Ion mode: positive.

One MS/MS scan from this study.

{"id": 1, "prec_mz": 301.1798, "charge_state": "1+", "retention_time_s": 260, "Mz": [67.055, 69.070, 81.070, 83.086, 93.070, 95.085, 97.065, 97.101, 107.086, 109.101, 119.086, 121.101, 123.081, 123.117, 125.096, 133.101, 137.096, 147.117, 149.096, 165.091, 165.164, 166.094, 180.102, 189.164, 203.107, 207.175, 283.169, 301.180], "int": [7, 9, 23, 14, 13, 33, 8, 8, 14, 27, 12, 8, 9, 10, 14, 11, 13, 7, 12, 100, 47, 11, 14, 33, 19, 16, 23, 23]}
Composition C19H25O3+; not identified further.
Fragment ions: 301.180 = C19H25O3+ (precursor) | 283.169 = C19H23O2+ (loss of H2O) | 203.107 = C13H15O2+ (loss of C6H10O) | 189.164 = C14H21+ | 165.164 = C12H21+ | 165.091 = C10H13O2+ | 149.096 = C10H13O+ | 147.117 = C11H15+ | 137.096 = C9H13O+ | 133.101 = C10H13+ | 125.096 = C8H13O+ | 123.117 = C9H15+ | 123.081 = C8H11O+ | 121.101 = C9H13+ | 119.086 = C9H11+ | 109.101 = C8H13+ | 107.086 = C8H11+ | 97.101 = C7H13+ | 97.065 = C6H9O+ | 95.085 = C7H11+ | 93.070 = C7H9+ | 83.086 = C6H11+ | 81.070 = C6H9+ | 69.070 = C5H9+ | 67.055 = C5H7+
